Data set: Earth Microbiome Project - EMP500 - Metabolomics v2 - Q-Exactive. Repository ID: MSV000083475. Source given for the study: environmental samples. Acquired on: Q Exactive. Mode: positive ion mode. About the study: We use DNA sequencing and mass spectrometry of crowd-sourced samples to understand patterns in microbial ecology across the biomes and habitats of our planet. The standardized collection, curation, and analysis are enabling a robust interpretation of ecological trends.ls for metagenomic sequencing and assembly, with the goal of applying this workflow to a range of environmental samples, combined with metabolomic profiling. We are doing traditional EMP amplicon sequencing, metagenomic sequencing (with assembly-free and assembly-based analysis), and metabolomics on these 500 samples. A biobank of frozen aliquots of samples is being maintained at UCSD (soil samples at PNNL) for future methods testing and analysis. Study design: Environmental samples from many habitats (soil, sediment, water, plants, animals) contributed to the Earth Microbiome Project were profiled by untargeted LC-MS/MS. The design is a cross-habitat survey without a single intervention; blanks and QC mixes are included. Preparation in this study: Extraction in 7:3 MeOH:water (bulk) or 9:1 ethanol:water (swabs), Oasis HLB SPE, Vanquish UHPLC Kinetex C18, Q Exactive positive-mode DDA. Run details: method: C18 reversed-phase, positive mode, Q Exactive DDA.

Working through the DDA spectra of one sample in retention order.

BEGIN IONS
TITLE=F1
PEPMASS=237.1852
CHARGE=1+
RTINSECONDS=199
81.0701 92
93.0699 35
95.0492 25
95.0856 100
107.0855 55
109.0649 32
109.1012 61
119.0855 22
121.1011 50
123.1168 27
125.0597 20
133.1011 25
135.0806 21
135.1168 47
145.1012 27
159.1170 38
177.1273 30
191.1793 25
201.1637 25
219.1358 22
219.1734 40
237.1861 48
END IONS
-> Ion formula C15H25O2+; adduct and structure open.
Assigned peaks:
  81.0701: C6H9+
  93.0699: C7H9+
  95.0492: C6H7O+
  95.0856: C7H11+
  107.0855: C8H11+
  109.0649: C7H9O+
  109.1012: C8H13+
  119.0855: C9H11+
  125.0597: C7H9O2+
  135.0806: C9H11O+
  177.1273: C12H17O+ loss of C3H8O
  191.1793: C14H23+ loss of CH2O2
  201.1637: C15H21+ loss of 2 H2O
  237.1861: precursor

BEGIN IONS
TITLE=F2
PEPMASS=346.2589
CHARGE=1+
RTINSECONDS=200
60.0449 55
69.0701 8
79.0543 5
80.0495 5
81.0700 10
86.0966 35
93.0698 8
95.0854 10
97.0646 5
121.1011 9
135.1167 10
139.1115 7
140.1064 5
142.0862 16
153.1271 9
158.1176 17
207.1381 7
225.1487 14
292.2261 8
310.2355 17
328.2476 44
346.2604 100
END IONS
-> C18H36NO5+; most likely C18H35NO5 as [M+H]+. No structure assigned.
Assigned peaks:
  60.0449: C2H6NO+
  69.0701: C5H9+
  79.0543: C6H7+
  80.0495: C5H6N+
  81.0700: C6H9+
  86.0966: C5H12N+
  93.0698: C7H9+
  95.0854: C7H11+
  97.0646: C6H9O+
  139.1115: C9H15O+
  140.1064: C8H14NO+
  142.0862: C7H12NO2+
  153.1271: C10H17O+
  158.1176: C8H16NO2+
  328.2476: C18H34NO4+ loss of H2O
  346.2604: precursor

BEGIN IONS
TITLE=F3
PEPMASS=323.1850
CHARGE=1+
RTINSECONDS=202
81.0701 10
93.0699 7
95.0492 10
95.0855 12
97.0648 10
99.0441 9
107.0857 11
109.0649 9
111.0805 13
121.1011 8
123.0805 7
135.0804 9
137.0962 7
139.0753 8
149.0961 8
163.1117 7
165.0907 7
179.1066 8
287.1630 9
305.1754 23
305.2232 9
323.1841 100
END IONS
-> Tentative composition C18H27O5+.
Assigned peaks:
  81.0701: C6H9+
  93.0699: C7H9+
  95.0492: C6H7O+
  95.0855: C7H11+
  97.0648: C6H9O+
  99.0441: C5H7O2+
  107.0857: C8H11+
  109.0649: C7H9O+
  111.0805: C7H11O+
  123.0805: C8H11O+
  135.0804: C9H11O+
  137.0962: C9H13O+
  139.0753: C8H11O2+
  149.0961: C10H13O+
  163.1117: C11H15O+
  165.0907: C10H13O2+
  179.1066: C11H15O2+
  305.1754: C18H25O4+ loss of H2O
  323.1841: precursor

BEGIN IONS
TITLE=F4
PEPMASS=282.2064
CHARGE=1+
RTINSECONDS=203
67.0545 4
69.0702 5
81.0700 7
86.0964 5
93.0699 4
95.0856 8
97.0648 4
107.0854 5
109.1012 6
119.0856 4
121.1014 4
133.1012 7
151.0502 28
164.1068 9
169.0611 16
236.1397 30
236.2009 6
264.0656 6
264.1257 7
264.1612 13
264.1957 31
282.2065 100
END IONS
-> Ion formula C16H28NO3+; adduct and structure open.
Assigned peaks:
  67.0545: C5H7+
  69.0702: C5H9+
  81.0700: C6H9+
  86.0964: C5H12N+
  93.0699: C7H9+
  95.0856: C7H11+
  97.0648: C6H9O+
  107.0854: C8H11+
  109.1012: C8H13+
  119.0856: C9H11+
  164.1068: C10H14NO+
  236.2009: C15H26NO+ loss of CH2O2
  264.1957: C16H26NO2+ loss of H2O
  282.2065: precursor

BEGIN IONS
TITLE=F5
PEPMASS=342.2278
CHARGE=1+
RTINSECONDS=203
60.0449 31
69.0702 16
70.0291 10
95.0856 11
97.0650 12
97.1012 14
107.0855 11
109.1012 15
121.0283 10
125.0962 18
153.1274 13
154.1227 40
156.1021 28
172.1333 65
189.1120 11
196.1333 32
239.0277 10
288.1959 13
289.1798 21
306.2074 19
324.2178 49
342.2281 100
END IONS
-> C18H32NO5+; most likely C18H31NO5 as [M+H]+. No structure assigned.
Assigned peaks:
  60.0449: C2H6NO+
  69.0702: C5H9+
  70.0291: C3H4NO+
  95.0856: C7H11+
  97.0650: C6H9O+
  97.1012: C7H13+
  107.0855: C8H11+
  109.1012: C8H13+
  121.0283: C7H5O2+
  125.0962: C8H13O+
  153.1274: C10H17O+
  154.1227: C9H16NO+
  156.1021: C8H14NO2+
  172.1333: C9H18NO2+
  189.1120: C9H17O4+
  196.1333: C11H18NO2+
  288.1959: C18H26NO2+ loss of 3 H2O
  289.1798: C18H25O3+ loss of 2 H2O + NH3
  306.2074: C18H28NO3+ loss of 2 H2O
  324.2178: C18H30NO4+ loss of H2O
  342.2281: precursor

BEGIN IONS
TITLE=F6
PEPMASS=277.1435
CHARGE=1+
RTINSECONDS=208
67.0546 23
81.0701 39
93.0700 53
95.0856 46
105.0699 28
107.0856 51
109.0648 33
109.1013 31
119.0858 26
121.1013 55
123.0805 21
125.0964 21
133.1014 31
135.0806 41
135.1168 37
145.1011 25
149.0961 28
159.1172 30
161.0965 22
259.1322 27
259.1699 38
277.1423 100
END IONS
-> Ion formula C16H21O4+; adduct and structure open.
Assigned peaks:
  67.0546: C5H7+
  81.0701: C6H9+
  93.0700: C7H9+
  95.0856: C7H11+
  105.0699: C8H9+
  107.0856: C8H11+
  109.0648: C7H9O+
  109.1013: C8H13+
  119.0858: C9H11+
  123.0805: C8H11O+
  125.0964: C8H13O+
  135.0806: C9H11O+
  149.0961: C10H13O+
  161.0965: C11H13O+
  259.1322: C16H19O3+ loss of H2O
  277.1423: precursor

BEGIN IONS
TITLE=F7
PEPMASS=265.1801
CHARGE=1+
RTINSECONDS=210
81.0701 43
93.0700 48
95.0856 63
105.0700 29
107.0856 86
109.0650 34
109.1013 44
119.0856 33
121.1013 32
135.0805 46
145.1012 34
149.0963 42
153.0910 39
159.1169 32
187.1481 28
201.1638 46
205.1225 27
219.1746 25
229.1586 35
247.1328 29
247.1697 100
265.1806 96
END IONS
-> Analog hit: 12,15-dihydroxy-7-methyl-8-oxabicyclo[11.3.0]hexadeca-2,10-dien-9-one | CC1CCCC=CC2CC(O)CC2C(O)C=CC(=O)O1 | [M+H-H2O]+ | delta +2.0157 | +H2. That gives C16H25O3+. Treat the relationship as a lead only.
Assigned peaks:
  81.0701: C6H9+
  93.0700: C7H9+
  95.0856: C7H11+
  105.0700: C8H9+
  107.0856: C8H11+
  109.0650: C7H9O+
  109.1013: C8H13+
  119.0856: C9H11+
  135.0805: C9H11O+
  149.0963: C10H13O+
  153.0910: C9H13O2+
  187.1481: C14H19+ loss of C2H6O3
  201.1638: C15H21+ loss of CH2O2 + H2O
  219.1746: C15H23O+ loss of CH2O2
  229.1586: C16H21O+ loss of 2 H2O
  247.1697: C16H23O2+ loss of H2O
  265.1806: precursor

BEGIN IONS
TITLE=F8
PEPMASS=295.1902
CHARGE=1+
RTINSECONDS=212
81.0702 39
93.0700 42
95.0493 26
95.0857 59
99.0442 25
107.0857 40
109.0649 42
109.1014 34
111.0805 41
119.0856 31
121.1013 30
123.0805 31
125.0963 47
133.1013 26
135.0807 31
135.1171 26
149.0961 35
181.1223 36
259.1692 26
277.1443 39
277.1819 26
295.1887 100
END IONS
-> Unknown.

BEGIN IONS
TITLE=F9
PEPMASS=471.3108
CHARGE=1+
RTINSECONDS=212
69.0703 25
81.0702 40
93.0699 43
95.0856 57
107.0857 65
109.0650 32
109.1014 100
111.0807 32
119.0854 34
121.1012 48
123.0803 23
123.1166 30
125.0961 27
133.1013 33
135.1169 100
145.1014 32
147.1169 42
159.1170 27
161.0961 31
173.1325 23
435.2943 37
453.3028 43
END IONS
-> No annotation.

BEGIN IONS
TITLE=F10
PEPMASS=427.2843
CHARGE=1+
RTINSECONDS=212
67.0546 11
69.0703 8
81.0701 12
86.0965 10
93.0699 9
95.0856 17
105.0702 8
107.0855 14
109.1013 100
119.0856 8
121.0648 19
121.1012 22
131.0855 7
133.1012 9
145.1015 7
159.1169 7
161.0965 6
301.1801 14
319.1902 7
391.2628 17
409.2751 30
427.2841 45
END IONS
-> Ion formula C27H39O4+; adduct and structure open.
Assigned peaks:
  67.0546: C5H7+
  69.0703: C5H9+
  81.0701: C6H9+
  93.0699: C7H9+
  95.0856: C7H11+
  105.0702: C8H9+
  107.0855: C8H11+
  109.1013: C8H13+
  119.0856: C9H11+
  121.0648: C8H9O+
  161.0965: C11H13O+
  301.1801: C19H25O3+
  319.1902: C19H27O4+
  391.2628: C27H35O2+ loss of 2 H2O
  409.2751: C27H37O3+ loss of H2O
  427.2841: precursor

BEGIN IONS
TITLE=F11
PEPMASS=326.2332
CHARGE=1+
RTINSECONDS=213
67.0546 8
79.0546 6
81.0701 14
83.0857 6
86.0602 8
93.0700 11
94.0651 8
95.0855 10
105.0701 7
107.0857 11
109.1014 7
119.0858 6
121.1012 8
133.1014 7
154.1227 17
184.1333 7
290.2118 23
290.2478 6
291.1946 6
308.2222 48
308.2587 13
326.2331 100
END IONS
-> Ion formula C18H32NO4+; adduct and structure open.
Assigned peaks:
  67.0546: C5H7+
  79.0546: C6H7+
  81.0701: C6H9+
  83.0857: C6H11+
  86.0602: C4H8NO+
  93.0700: C7H9+
  94.0651: C6H8N+
  95.0855: C7H11+
  105.0701: C8H9+
  107.0857: C8H11+
  109.1014: C8H13+
  119.0858: C9H11+
  154.1227: C9H16NO+
  184.1333: C10H18NO2+
  290.2118: C18H28NO2+ loss of 2 H2O
  291.1946: C18H27O3+ loss of H2O + NH3
  308.2222: C18H30NO3+ loss of H2O
  326.2331: precursor

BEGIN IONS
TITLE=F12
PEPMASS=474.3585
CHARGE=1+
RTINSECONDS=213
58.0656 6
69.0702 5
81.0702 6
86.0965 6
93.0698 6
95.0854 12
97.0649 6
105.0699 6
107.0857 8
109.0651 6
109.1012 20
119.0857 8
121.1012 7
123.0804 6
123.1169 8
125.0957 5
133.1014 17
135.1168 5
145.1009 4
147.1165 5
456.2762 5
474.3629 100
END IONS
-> No annotation.

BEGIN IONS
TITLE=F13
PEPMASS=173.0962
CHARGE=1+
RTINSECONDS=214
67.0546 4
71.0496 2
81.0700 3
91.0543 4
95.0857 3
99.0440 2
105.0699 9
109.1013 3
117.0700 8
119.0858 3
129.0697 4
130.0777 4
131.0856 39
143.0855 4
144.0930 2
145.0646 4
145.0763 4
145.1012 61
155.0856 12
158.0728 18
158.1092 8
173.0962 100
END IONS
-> Ion formula C12H13O+; adduct and structure open.
Assigned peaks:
  67.0546: C5H7+
  81.0700: C6H9+ loss of C6H4O
  91.0543: C7H7+ loss of C5H6O
  105.0699: C8H9+ loss of C4H4O
  117.0700: C9H9+ loss of C3H4O
  119.0858: C9H11+ loss of C3H2O
  129.0697: C10H9+ loss of C2H4O
  143.0855: C11H11+ loss of CH2O
  145.0646: C10H9O+ loss of C2H4
  155.0856: C12H11+ loss of H2O
  158.0728: C11H10O+•
  173.0962: precursor

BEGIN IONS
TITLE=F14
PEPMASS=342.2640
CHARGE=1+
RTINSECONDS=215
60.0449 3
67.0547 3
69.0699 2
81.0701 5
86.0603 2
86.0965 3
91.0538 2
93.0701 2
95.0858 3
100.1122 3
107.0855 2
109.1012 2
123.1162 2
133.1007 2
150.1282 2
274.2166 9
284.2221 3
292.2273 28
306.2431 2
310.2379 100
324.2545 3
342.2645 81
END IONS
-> Ion formula C19H36NO4+; adduct and structure open.
Assigned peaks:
  81.0701: C6H9+
  274.2166: C18H28NO+ loss of CH8O3
  292.2273: C18H30NO2+ loss of CH6O2
  310.2379: C18H32NO3+ loss of CH4O
  342.2645: precursor

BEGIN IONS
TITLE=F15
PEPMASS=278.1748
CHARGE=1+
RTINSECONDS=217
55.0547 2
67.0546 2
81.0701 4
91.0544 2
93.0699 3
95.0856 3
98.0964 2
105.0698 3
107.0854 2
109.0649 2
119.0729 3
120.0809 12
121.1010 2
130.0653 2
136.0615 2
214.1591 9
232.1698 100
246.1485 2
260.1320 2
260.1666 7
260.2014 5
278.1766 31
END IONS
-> C16H24NO3+; most likely C16H23NO3 as [M+H]+. No structure assigned. Likely class: Carboxylic acids and derivatives.
Ranked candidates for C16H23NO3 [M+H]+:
  CCCCCC(=O)CNC(Cc1ccccc1)C(=O)O (in silico): 18%
  not listed: 82%
Assigned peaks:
  120.0809: C8H10N+
  214.1591: C15H20N+ loss of CH2O2 + H2O
  232.1698: C15H22NO+ loss of CH2O2
  278.1766: precursor

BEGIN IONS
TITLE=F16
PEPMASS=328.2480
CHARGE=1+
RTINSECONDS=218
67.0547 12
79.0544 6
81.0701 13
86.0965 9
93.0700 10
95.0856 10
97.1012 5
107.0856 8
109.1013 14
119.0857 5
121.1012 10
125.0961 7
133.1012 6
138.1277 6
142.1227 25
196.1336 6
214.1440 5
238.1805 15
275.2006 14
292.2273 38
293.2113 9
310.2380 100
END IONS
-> Ion formula C18H34NO4+; adduct and structure open.
Assigned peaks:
  67.0547: C5H7+
  79.0544: C6H7+
  81.0701: C6H9+
  86.0965: C5H12N+
  93.0700: C7H9+
  95.0856: C7H11+
  97.1012: C7H13+
  107.0856: C8H11+
  109.1013: C8H13+
  119.0857: C9H11+
  125.0961: C8H13O+
  138.1277: C9H16N+
  142.1227: C8H16NO+
  196.1336: C11H18NO2+
  214.1440: C11H20NO3+
  238.1805: C14H24NO2+ loss of C4H10O2
  275.2006: C18H27O2+ loss of 2 H2O + NH3
  292.2273: C18H30NO2+ loss of 2 H2O
  293.2113: C18H29O3+ loss of H2O + NH3
  310.2380: C18H32NO3+ loss of H2O

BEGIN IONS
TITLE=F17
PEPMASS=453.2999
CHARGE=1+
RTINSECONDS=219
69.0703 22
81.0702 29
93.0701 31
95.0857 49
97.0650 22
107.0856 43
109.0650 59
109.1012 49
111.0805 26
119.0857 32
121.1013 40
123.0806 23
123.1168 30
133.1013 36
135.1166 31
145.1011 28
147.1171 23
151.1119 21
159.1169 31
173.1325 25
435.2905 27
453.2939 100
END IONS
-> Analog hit: a known compound | CC1(C(=O)O)CCC2(C)CCC3(C)C(=C2C1)CC(=O)C1C2(C)CCC(=O)C(C)(C)C2CCC13C | [M+H]+ | delta -16.0313 | -CH4. So [M+H]+ of C29H40O4. The link is tentative.
Assigned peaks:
  69.0703: C5H9+
  81.0702: C6H9+
  93.0701: C7H9+
  95.0857: C7H11+
  107.0856: C8H11+
  109.0650: C7H9O+
  109.1012: C8H13+
  119.0857: C9H11+
  123.0806: C8H11O+
  173.1325: C13H17+
  435.2905: C29H39O3+ loss of H2O

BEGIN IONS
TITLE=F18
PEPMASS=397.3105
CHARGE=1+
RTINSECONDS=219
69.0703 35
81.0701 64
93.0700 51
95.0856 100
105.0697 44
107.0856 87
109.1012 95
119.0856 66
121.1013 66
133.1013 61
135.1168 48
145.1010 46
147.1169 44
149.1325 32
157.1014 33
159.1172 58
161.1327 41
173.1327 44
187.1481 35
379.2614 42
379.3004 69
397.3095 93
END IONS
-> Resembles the [M+H-H2O]+ spectrum of enoxolone (CC1(C(=O)O)CCC2(C)CCC3(C)C(=CC(=O)C4C5(C)CCC(O)C(C)(C)C5CCC43C)C2C1, m/z 453.3363); the precursor differs by -C3H4O. Ion formula C27H41O2+. Treat the relationship as a lead only.
Assigned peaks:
  69.0703: C5H9+
  81.0701: C6H9+
  93.0700: C7H9+
  95.0856: C7H11+
  105.0697: C8H9+
  107.0856: C8H11+
  109.1012: C8H13+
  119.0856: C9H11+
  157.1014: C12H13+
  173.1327: C13H17+
  187.1481: C14H19+
  379.3004: C27H39O+ loss of H2O
  397.3095: precursor

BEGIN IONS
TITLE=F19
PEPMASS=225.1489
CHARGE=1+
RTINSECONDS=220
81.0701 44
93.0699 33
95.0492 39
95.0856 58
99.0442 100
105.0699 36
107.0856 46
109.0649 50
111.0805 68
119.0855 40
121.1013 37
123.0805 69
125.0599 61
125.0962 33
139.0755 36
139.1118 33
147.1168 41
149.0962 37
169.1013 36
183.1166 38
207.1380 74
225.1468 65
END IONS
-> Unassigned.

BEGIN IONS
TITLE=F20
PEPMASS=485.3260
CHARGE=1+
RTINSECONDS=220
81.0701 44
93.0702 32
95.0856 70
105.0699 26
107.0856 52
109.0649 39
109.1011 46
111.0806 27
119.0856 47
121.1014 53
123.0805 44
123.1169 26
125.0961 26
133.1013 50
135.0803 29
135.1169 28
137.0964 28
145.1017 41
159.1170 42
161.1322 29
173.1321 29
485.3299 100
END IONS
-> Unknown.

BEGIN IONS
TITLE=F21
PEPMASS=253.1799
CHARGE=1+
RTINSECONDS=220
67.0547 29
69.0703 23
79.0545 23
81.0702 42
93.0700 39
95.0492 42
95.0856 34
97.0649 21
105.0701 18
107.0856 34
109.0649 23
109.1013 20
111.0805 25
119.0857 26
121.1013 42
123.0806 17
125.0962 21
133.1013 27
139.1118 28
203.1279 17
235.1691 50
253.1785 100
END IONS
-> C15H25O3+; most likely C15H24O3 as [M+H]+. No structure assigned.
Assigned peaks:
  67.0547: C5H7+
  69.0703: C5H9+
  79.0545: C6H7+
  81.0702: C6H9+
  93.0700: C7H9+
  95.0492: C6H7O+
  95.0856: C7H11+
  97.0649: C6H9O+
  105.0701: C8H9+
  107.0856: C8H11+
  109.0649: C7H9O+
  109.1013: C8H13+
  111.0805: C7H11O+
  119.0857: C9H11+
  123.0806: C8H11O+
  125.0962: C8H13O+
  139.1118: C9H15O+
  235.1691: C15H23O2+ loss of H2O
  253.1785: precursor

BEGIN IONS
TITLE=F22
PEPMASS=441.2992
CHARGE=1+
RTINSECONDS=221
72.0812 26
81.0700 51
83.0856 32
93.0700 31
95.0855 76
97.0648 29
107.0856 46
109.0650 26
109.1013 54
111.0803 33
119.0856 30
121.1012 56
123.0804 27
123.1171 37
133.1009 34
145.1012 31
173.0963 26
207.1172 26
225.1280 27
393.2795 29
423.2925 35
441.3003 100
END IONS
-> Ion formula C28H41O4+; adduct and structure open.
Assigned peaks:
  81.0700: C6H9+
  83.0856: C6H11+
  93.0700: C7H9+
  95.0855: C7H11+
  97.0648: C6H9O+
  107.0856: C8H11+
  109.0650: C7H9O+
  109.1013: C8H13+
  111.0803: C7H11O+
  119.0856: C9H11+
  123.0804: C8H11O+
  173.0963: C12H13O+
  207.1172: C16H15+
  225.1280: C16H17O+
  393.2795: C27H37O2+ loss of CH4O2
  441.3003: precursor

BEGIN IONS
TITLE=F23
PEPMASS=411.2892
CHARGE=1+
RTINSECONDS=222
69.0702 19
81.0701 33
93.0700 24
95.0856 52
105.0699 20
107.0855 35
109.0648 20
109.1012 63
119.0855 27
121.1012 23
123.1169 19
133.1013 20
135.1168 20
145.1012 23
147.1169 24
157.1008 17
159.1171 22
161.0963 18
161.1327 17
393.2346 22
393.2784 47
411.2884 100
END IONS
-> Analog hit: enoxolone | CC1(C(=O)O)CCC2(C)CCC3(C)C(=CC(=O)C4C5(C)CCC(O)C(C)(C)C5CCC43C)C2C1 | [M+H-H2O]+ | delta -42.0470 | -C3H6. That gives C27H39O3+. The link is tentative.
Assigned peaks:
  69.0702: C5H9+
  81.0701: C6H9+
  93.0700: C7H9+
  95.0856: C7H11+
  105.0699: C8H9+
  107.0855: C8H11+
  109.0648: C7H9O+
  109.1012: C8H13+
  119.0855: C9H11+
  157.1008: C12H13+
  161.0963: C11H13O+
  393.2784: C27H37O2+ loss of H2O
  411.2884: precursor

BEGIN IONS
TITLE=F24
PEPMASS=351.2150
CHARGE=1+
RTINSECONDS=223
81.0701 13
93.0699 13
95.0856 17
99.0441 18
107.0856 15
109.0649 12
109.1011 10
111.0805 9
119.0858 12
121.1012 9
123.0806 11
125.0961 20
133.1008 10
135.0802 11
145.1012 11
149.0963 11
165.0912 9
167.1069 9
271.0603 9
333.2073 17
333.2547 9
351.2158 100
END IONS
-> Ion formula C20H31O5+; adduct and structure open.
Assigned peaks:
  81.0701: C6H9+
  93.0699: C7H9+
  95.0856: C7H11+
  99.0441: C5H7O2+
  107.0856: C8H11+
  109.0649: C7H9O+
  109.1011: C8H13+
  111.0805: C7H11O+
  119.0858: C9H11+
  123.0806: C8H11O+
  125.0961: C8H13O+
  135.0802: C9H11O+
  149.0963: C10H13O+
  165.0912: C10H13O2+
  167.1069: C10H15O2+
  351.2158: precursor

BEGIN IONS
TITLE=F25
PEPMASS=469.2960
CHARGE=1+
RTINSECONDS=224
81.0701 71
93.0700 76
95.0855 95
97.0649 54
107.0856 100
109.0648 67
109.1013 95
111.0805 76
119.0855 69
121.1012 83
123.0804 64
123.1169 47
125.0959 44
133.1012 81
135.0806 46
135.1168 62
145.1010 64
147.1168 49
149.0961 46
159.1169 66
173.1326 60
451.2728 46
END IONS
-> Tentative composition C29H41O5+.
Assigned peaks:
  81.0701: C6H9+
  93.0700: C7H9+
  95.0855: C7H11+
  97.0649: C6H9O+
  107.0856: C8H11+
  109.0648: C7H9O+
  109.1013: C8H13+
  111.0805: C7H11O+
  119.0855: C9H11+
  123.0804: C8H11O+
  125.0959: C8H13O+
  135.0806: C9H11O+
  149.0961: C10H13O+
  173.1326: C13H17+
